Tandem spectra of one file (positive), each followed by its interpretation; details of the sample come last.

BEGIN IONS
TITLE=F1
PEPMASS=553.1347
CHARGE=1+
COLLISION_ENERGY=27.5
311.0551 100 C17H11O6+
553.1340 21 precursor
265.0498 21 C16H9O4+
433.0922 19 C24H17O8+
281.0810 18 C17H13O4+
337.0345 18
153.0184 15 C7H5O4+
237.0547 12 C15H9O3+
281.0449 8 C16H9O5+
293.0446 6 C17H9O5+
401.0653 4
57.0344 3
151.0394 3
221.0601 3
266.0572 3
417.0604 3
418.0691 2
238.0630 2
312.0582 2
355.0598 2
209.0599 2
249.0553 2
253.0862 2
310.0465 2
373.0702 2
210.0679 2
283.0605 2
400.0583 1
END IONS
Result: Likely formula C28H24O12 ([M+H]+, ion C28H25O12+). Estimated probability 0.79.

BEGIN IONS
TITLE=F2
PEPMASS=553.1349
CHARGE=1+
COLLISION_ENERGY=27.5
553.1350 100 precursor
461.0872 81 C25H17O9+
418.0688 73 C23H14O8+•
433.0923 53 C24H17O8+
390.0738 34 C22H14O7+•
153.0184 26 C7H5O4+
405.0977 17 C23H17O7+
446.0645 15 C24H14O9+•
389.0659 9 C22H13O7+
401.0659 9 C23H13O7+
361.0706 9 C21H13O6+
373.0714 7 C22H13O6+
266.0580 7
311.0551 7 C17H11O6+
334.0826 5
435.1089 5 C24H19O8+
419.0759 5 C23H15O8+
417.0628 4
345.0761 4 C21H13O5+
281.0444 4 C16H9O5+
281.0799 4
535.1262 3 C28H23O11+
163.0388 3
429.0647 2
259.0956 2
85.0283 2
137.0591 2
221.0589 2
END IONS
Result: Likely formula C28H24O12 ([M+H]+, ion C28H25O12+). Estimated probability 0.79.
Candidates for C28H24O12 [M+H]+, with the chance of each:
- Peniisocoumarin A, COC(=O)C1C(C(=O)OC)C(c2cc3cc(OC)cc(O)c3c(=O)o2)C1c1cc2cc(OC)cc(O)c2c(=O)o1, p=0.21
- other, p=0.79

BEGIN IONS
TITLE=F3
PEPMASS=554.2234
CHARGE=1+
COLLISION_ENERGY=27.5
233.0811 100 C13H13O4+
174.0678 30 C11H10O2+•
189.0912 26 C12H13O2+
187.0756 22 C12H11O2+
129.0702 16 C10H9+
251.0916 14
215.0704 13 C13H11O3+
85.0292 13 C4H5O2+
175.0756 11 C11H11O2+
155.0493 5 C11H7O+
157.0652 5 C11H9O+
205.0496 4 C11H9O4+
359.1244 4
160.0521 4
70.0660 4
172.0520 4
128.0624 4
69.0344 4 C4H5O+
131.0859 4 C10H11+
97.0292 3 C5H5O2+
158.0728 3
127.0393 3
115.0546 2 C9H7+
203.0705 2 C12H11O3+
145.0497 2
145.0647 2 C10H9O+
201.0547 2 C12H9O3+
146.0727 2
END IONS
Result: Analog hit: Isolariciresinol 9'-O-glucoside | COc1cc(C2c3cc(O)c(OC)cc3CC(CO)C2COC2OC(CO)C(O)C(O)C2O)ccc1O | [M+NH4]+ | delta +13.9793 | +O -H2. Formula C26H32O12, [M+NH4]+. The formula is firmer than the structure.

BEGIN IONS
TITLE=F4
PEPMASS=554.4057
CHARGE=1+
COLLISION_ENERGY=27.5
311.2585 100 C19H35O3+
519.3690 98 C31H51O6+
227.1282 63 C12H19O4+
163.1120 44 C11H15O+
283.1544 43 C15H23O5+
135.1172 33 C10H15+
69.0707 31 C5H9+
93.0707 29 C7H9+
83.0864 29 C6H11+
95.0861 28 C7H11+
55.0552 27 C4H7+
145.1014 22 C11H13+
97.1018 21 C7H13+
107.0861 20 C8H11+
67.0551 18 C5H7+
81.0705 16 C6H9+
79.0550 15 C6H7+
57.0709 13 C4H9+
57.0344 11 C3H5O+
119.0860 10 C9H11+
71.0864 9 C5H11+
121.1017 9 C9H13+
91.0547 7 C7H7+
107.0498 7 C7H7O+
89.0603 7
121.0652 6 C8H9O+
117.0704 6 C9H9+
181.1223 6 C11H17O2+
END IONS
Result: Likely formula C31H52O7 ([M+NH4]+, ion C31H56NO7+). Class: Glycerolipids. Estimated probability 0.95.

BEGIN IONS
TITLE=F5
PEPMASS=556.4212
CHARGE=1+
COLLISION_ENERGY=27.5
313.2737 100 C19H37O3+
227.1279 70 C12H19O4+
283.1540 64 C15H23O5+
521.3840 64 C31H53O6+
163.1119 49 C11H15O+
95.0861 49 C7H11+
135.1171 42 C10H15+
57.0708 37 C4H9+
93.0705 34 C7H9+
145.1012 30 C11H13+
71.0863 26 C5H11+
81.0707 26 C6H9+
107.0859 26 C8H11+
67.0551 24 C5H7+
79.0549 21 C6H7+
283.2637 14 C18H35O2+
83.0863 14 C6H11+
85.1018 14 C6H13+
55.0551 12 C4H7+
69.0708 11 C5H9+
121.1015 11 C9H13+
57.0344 10 C3H5O+
119.0860 9 C9H11+
89.0603 8
181.1227 8 C11H17O2+
107.0498 7 C7H7O+
105.0705 7 C8H9+
109.1015 7 C8H13+
END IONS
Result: Likely formula C31H54O7 ([M+NH4]+, ion C31H58NO7+). Estimated probability 0.97.

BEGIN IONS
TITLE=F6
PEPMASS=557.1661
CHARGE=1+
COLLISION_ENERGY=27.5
177.0549 100 C10H9O3+
145.0286 52 C9H5O2+
117.0339 23 C8H5O+
169.0498 14 C8H9O4+
89.0393 8 C7H5+
149.0600 7 C9H9O2+
109.0289 6 C6H5O2+
81.0343 5 C5H5O+
303.0867 3
127.0392 3
285.0763 3
99.0447 3
186.0553 2
134.0365 2
345.0969 1
135.0443 1
END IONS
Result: Ion formula C28H29O12+; adduct and structure open. Class: Cinnamic acids and derivatives. Estimated probability 0.91.

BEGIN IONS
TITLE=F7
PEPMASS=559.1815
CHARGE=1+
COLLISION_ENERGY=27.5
397.1287 100 C22H21O7+
353.1023 36 C20H17O6+
167.0341 28 C8H7O4+
325.0709 24 C18H13O6+
323.0553 23 C18H11O6+
338.0789 9
310.0475 7
201.0911 4 C13H13O2+
229.0862 3
337.0706 2
169.0501 2
153.0549 2
312.0626 2
321.0762 2
297.0405 2
398.1324 1
173.0604 1
311.0562 1
153.0185 1
337.1087 1
155.0860 1
322.0831 1
340.0934 1
END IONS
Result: Likely formula C28H30O12 ([M+H]+, ion C28H31O12+). Estimated probability 0.87.

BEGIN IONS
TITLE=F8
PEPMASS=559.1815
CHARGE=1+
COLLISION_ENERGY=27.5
397.1287 100 C22H21O7+
167.0342 25 C8H7O4+
369.1337 17 C21H21O6+
325.0709 9 C18H13O6+
300.0630 9
311.0554 5 C17H11O6+
272.0679 3
181.0861 3
310.0476 3
153.0548 3
153.0183 2
398.1325 2
379.1191 2
559.1791 2 precursor
337.0721 2
353.1016 1
229.0504 1
265.0493 1
323.0548 1
161.0601 1
173.0602 1
END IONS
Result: Likely formula C28H30O12 ([M+H]+, ion C28H31O12+). Estimated probability 0.85.

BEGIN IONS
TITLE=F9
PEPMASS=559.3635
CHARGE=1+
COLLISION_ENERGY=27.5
559.3628 100 precursor
81.0706 64 C6H9+
67.0551 64 C5H7+
79.0550 60 C6H7+
541.3526 59 C33H49O6+
93.0706 55 C7H9+
55.0552 44 C4H7+
91.0549 44 C7H7+
105.0704 40 C8H9+
95.0862 37 C7H11+
107.0860 36 C8H11+
133.1014 35 C10H13+
467.3159 30 C30H43O4+
315.2326 29 C21H31O2+
119.0859 28 C9H11+
131.0858 28 C10H11+
513.3575 24 C32H49O5+
531.3686 24 C32H51O6+
97.1017 23 C7H13+
109.1016 22 C8H13+
83.0863 22 C6H11+
121.1016 21 C9H13+
485.3259 21 C30H45O5+
143.0861 19 C11H11+
69.0708 19 C5H9+
117.0703 19 C9H9+
145.1012 18 C11H13+
135.1169 18 C10H15+
END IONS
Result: Ion formula C33H51O7+; adduct and structure open. Estimated probability 0.95.

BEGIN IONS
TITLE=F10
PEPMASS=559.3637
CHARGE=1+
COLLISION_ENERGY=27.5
559.3631 100 precursor
67.0551 71 C5H7+
81.0707 71 C6H9+
93.0705 64 C7H9+
79.0550 61 C6H7+
91.0549 53 C7H7+
541.3531 52 C33H49O6+
55.0552 47 C4H7+
133.1015 44 C10H13+
105.0705 41 C8H9+
107.0861 40 C8H11+
95.0862 40 C7H11+
119.0860 35 C9H11+
121.1016 27 C9H13+
83.0863 26 C6H11+
467.3154 25 C30H43O4+
131.0858 24 C10H11+
97.1018 23 C7H13+
109.1016 23 C8H13+
135.1171 22 C10H15+
69.0707 22 C5H9+
145.1012 21 C11H13+
315.2317 21 C21H31O2+
117.0703 20 C9H9+
513.3588 19 C32H49O5+
125.0964 17 C8H13O+
531.3689 16 C32H51O6+
485.3263 16 C30H45O5+
END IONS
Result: Ion formula C33H51O7+; adduct and structure open. Estimated probability 0.95.

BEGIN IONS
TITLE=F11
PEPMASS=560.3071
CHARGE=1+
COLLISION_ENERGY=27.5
93.0705 100 C7H9+
79.0550 84 C6H7+
277.2166 77 C18H29O2+
81.0707 59 C6H9+
135.1170 57 C10H15+
107.0861 57 C8H11+
121.1015 55 C9H13+
67.0551 49 C5H7+
91.0549 43 C7H7+
133.1014 42 C10H13+
159.1171 41 C12H15+
95.0862 40 C7H11+
105.0704 37 C8H9+
149.1328 31 C11H17+
85.0291 28 C4H5O2+
127.0393 27 C6H7O3+
119.0858 25 C9H11+
55.0552 25 C4H7+
69.0708 24 C5H9+
105.0188 23 C3H5O4+
131.0859 22 C10H11+
117.0703 20 C9H9+
173.1324 20 C13H17+
259.2060 19 C18H27O+
81.0343 16 C5H5O+
87.0084 15 C3H3O3+
145.1010 15 C11H13+
83.0863 14 C6H11+
END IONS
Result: Likely formula C27H42O11 ([M+NH4]+, ion C27H46NO11+). Class: Fatty Acyls. Estimated probability 0.98.

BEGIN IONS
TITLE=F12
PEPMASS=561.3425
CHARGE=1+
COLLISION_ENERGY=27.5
191.1432 100 C13H19O+
173.1328 29 C13H17+
131.0858 24 C10H11+
107.0860 18 C8H11+
105.0703 18 C8H9+
119.0859 18 C9H11+
145.1012 16 C11H13+
121.1016 16 C9H13+
133.1015 13 C10H13+
91.0549 12 C7H7+
209.1535 12 C13H21O2+
158.1092 11 C12H14+•
143.0856 10 C11H11+
69.0343 10 C4H5O+
175.1483 10 C13H19+
147.1171 10 C11H15+
149.1327 10 C11H17+
135.0807 9 C9H11O+
149.0962 8 C10H13O+
93.0706 7 C7H9+
69.0707 6 C5H9+
85.0291 6 C4H5O2+
79.0549 5 C6H7+
117.0704 5 C9H9+
81.0706 5 C6H9+
95.0862 5 C7H11+
129.0702 5 C10H9+
67.0551 4 C5H7+
END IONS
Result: Ion formula C32H49O8+; adduct and structure open. Estimated probability 0.99.

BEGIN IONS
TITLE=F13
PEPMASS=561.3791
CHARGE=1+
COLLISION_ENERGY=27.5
227.1279 100 C12H19O4+
93.0705 80 C7H9+
335.2581 77 C21H35O3+
95.0862 71 C7H11+
67.0551 71 C5H7+
81.0706 69 C6H9+
79.0550 60 C6H7+
163.1119 56 C11H15O+
135.1171 54 C10H15+
107.0860 50 C8H11+
543.3696 43 C33H51O6+
283.1537 34 C15H23O5+
91.0547 33 C7H7+
261.2216 33 C18H29O+
121.1015 30 C9H13+
145.1015 28 C11H13+
105.0704 27 C8H9+
109.1016 26 C8H13+
119.0859 26 C9H11+
55.0552 23 C4H7+
561.3813 21 precursor
69.0707 18 C5H9+
131.0854 15 C10H11+
133.1014 14 C10H13+
83.0863 14 C6H11+
95.0497 13 C6H7O+
117.0703 13 C9H9+
317.2474 10 C21H33O2+
END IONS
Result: Ion formula C33H53O7+; adduct and structure open. Estimated probability 0.96.

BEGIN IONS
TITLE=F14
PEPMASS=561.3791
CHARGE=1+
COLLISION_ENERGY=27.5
227.1279 100 C12H19O4+
93.0705 68 C7H9+
95.0861 63 C7H11+
81.0706 57 C6H9+
67.0551 57 C5H7+
335.2584 55 C21H35O3+
135.1170 53 C10H15+
163.1119 49 C11H15O+
79.0549 45 C6H7+
107.0860 43 C8H11+
283.1541 40 C15H23O5+
543.3698 34 C33H51O6+
145.1013 30 C11H13+
121.1015 25 C9H13+
91.0548 23 C7H7+
261.2217 21 C18H29O+
109.1016 19 C8H13+
105.0704 19 C8H9+
119.0858 18 C9H11+
55.0551 17 C4H7+
69.0707 16 C5H9+
561.3785 12 precursor
181.1225 12 C11H17O2+
83.0863 12 C6H11+
133.1016 12 C10H13+
117.0704 11 C9H9+
107.0496 10 C7H7O+
131.0858 9 C10H11+
END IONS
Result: Ion formula C33H53O7+; adduct and structure open. Estimated probability 0.96.

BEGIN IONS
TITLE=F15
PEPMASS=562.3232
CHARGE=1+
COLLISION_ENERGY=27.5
67.0551 100 C5H7+
81.0342 94 C5H5O+
365.2326 85 C21H33O5+
81.0706 84 C6H9+
133.1013 78 C10H13+
253.1435 75 C14H21O4+
91.0549 74 C7H7+
477.2858 67
109.1017 67 C8H13+
267.1592 66 C15H23O4+
79.0549 65 C6H7+
105.0703 60 C8H9+
93.0703 51 C7H9+
107.0860 40 C8H11+
95.0499 37 C6H7O+
55.0551 36 C4H7+
83.0862 35 C6H11+
131.0857 34 C10H11+
151.1120 32 C10H15O+
193.1220 32 C12H17O2+
459.2715 32
85.0293 32 C4H5O2+
119.0858 31 C9H11+
121.1015 30 C9H13+
57.0344 30 C3H5O+
95.0860 30 C7H11+
69.0707 29 C5H9+
83.0497 28 C5H7O+
END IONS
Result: Likely formula C27H44O11 ([M+NH4]+, ion C27H48NO11+). Estimated probability 0.96.

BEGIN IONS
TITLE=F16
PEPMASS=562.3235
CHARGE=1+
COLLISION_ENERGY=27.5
67.0552 100 C5H7+
81.0707 90 C6H9+
253.1436 68 C14H21O4+
95.0861 55 C7H11+
109.1015 50 C8H13+
79.0550 42 C6H7+
91.0550 42 C7H7+
279.2322 41 C18H31O2+
105.0704 40 C8H9+
133.1014 40 C10H13+
365.2318 38
81.0344 36 C5H5O+
107.0860 36 C8H11+
93.0704 32 C7H9+
85.0290 31 C4H5O2+
55.0552 27 C4H7+
123.1173 19 C9H15+
69.0708 19 C5H9+
151.1121 19 C10H15O+
95.0496 18 C6H7O+
97.0655 18 C6H9O+
119.0860 17 C9H11+
69.0344 16 C4H5O+
57.0343 15 C3H5O+
83.0862 15 C6H11+
70.9652 15
271.1541 14 C14H23O5+
55.0187 12 C3H3O+
END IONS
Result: Likely formula C27H44O11 ([M+NH4]+, ion C27H48NO11+). Estimated probability 0.96.

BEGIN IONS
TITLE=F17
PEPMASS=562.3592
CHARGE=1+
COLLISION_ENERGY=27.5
267.1595 100 C15H23O4+
81.0343 94 C5H5O+
459.2740 45 C27H39O6+
477.2849 41 C27H41O7+
193.1225 35 C12H17O2+
91.0549 28 C7H7+
95.0499 27 C6H7O+
67.0551 24 C5H7+
83.0864 23 C6H11+
285.1701 23 C15H25O5+
79.0550 22 C6H7+
105.0704 21 C8H9+
81.0706 21 C6H9+
211.1333 20 C12H19O3+
57.0344 17 C3H5O+
93.0706 16 C7H9+
55.0551 15 C4H7+
119.0860 15 C9H11+
157.1015 14 C12H13+
367.2274 14
147.1174 14 C11H15+
131.0861 14 C10H11+
85.0292 13 C4H5O2+
83.0498 13 C5H7O+
129.0699 12 C10H9+
107.0859 10 C8H11+
175.1123 10 C12H15O+
385.2373 10
END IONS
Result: Likely formula C28H48O10 ([M+NH4]+, ion C28H52NO10+). Estimated probability 0.98.

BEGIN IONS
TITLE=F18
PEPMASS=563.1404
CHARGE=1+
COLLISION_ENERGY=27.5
315.0864 100 C17H15O6+
300.0631 40 C16H12O6+•
272.0682 11 C15H12O5+•
257.0448 5 C14H9O5+
229.0496 3
563.1399 2 precursor
299.0556 1
285.0392 1
END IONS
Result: Likely formula C26H26O14 ([M+H]+, ion C26H27O14+). Class: Isoflavonoids. Estimated probability 0.99.

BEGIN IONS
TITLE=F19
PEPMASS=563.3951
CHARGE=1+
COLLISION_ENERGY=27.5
81.0707 100 C6H9+
67.0551 96 C5H7+
93.0706 78 C7H9+
95.0861 69 C7H11+
79.0551 66 C6H7+
105.0704 55 C8H9+
545.3840 54 C33H53O6+
91.0549 52 C7H7+
107.0862 51 C8H11+
119.0859 45 C9H11+
121.1016 44 C9H13+
527.3734 42 C33H51O5+
109.1017 40 C8H13+
55.0552 39 C4H7+
69.0708 34 C5H9+
131.0860 34 C10H11+
133.1017 32 C10H13+
145.1014 29 C11H13+
135.1171 25 C10H15+
83.0863 23 C6H11+
147.1168 21 C11H15+
159.1177 21 C12H15+
117.0707 20 C9H9+
81.0342 19 C5H5O+
453.3369 18 C30H45O3+
97.1016 18 C7H13+
97.0657 18 C6H9O+
173.1326 16 C13H17+
END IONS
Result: Ion formula C33H55O7+; adduct and structure open. Estimated probability 0.98.

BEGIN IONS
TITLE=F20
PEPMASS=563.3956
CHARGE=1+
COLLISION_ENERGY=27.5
227.1280 100 C12H19O4+
337.2740 97 C21H37O3+
81.0706 64 C6H9+
95.0862 63 C7H11+
67.0551 57 C5H7+
163.1121 49 C11H15O+
545.3831 47
93.0705 42 C7H9+
135.1170 35 C10H15+
283.1540 34 C15H23O5+
79.0550 33 C6H7+
69.0707 28 C5H9+
107.0860 26 C8H11+
55.0552 24 C4H7+
145.1013 22 C11H13+
563.3918 19 precursor
83.0863 17 C6H11+
121.1016 17 C9H13+
91.0548 17 C7H7+
109.1016 17 C8H13+
119.0858 16 C9H11+
105.0704 15 C8H9+
57.0345 12 C3H5O+
181.1225 11 C11H17O2+
95.0496 9 C6H7O+
117.0703 9 C9H9+
107.0495 8 C7H7O+
133.1017 8 C10H13+
END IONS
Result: Ion formula C33H55O7+; adduct and structure open. Estimated probability 0.96.

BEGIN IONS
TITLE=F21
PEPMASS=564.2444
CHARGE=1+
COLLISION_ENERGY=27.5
97.0654 100 C6H9O+
355.1541 87 C21H23O5+
311.1279 30 C19H19O4+
402.1272 27
384.1167 17
259.0972 17 C15H15O4+
95.0497 16 C6H7O+
79.0550 15 C6H7+
163.0392 13 C9H7O3+
69.0707 12 C5H9+
327.1584 10
373.1644 10 C21H25O6+
401.1235 10 C21H21O8+
337.1420 10
189.0914 9 C12H13O2+
67.0551 9 C5H7+
288.0579 9
241.0865 8 C15H13O3+
215.0703 8 C13H11O3+
161.0596 8 C10H9O2+
313.1430 8
83.0497 7 C5H7O+
287.0544 7
383.1120 5
199.0757 5 C13H11O2+
213.0916 5 C14H13O2+
241.1221 5 C16H17O2+
214.0626 5
END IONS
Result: Likely formula C28H34O11 ([M+NH4]+, ion C28H38NO11+). Estimated probability 0.96.

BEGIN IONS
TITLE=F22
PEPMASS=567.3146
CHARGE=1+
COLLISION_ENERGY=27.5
567.3152 100 precursor
283.1521 9 C13H24NaO5+
339.1788 4 C16H28NaO6+
67.0550 3 C5H7+
81.0343 2 C5H5O+
91.0549 2 C7H7+
79.0549 2 C6H7+
81.0705 2 C6H9+
93.0708 2 C7H9+
105.0705 2 C8H9+
477.2486 2
307.1532 1 C15H24NaO5+
251.1266 1 C12H20NaO4+
85.0292 1 C4H5O2+
95.0498 1 C6H7O+
121.1016 1 C9H13+
147.1176 1 C11H15+
119.0861 1 C9H11+
95.0864 1 C7H11+
97.0653 1 C6H9O+
131.0861 1 C10H11+
157.1018 1 C12H13+
83.0499 1 C5H7O+
149.0968 1 C10H13O+
71.0500 1 C4H7O+
109.1021 1 C8H13+
129.0704 1 C10H9+
55.0552 1 C4H7+
END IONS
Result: Likely formula C28H48O10 ([M+Na]+, ion C28H48NaO10+). Estimated probability 0.94.

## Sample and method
Species named by the depositors: Juncus setchuensis
Acquired on: Q Exactive
Study: Reference metabolome of Juncus setchuensis, several tissues, redundant spectra removed
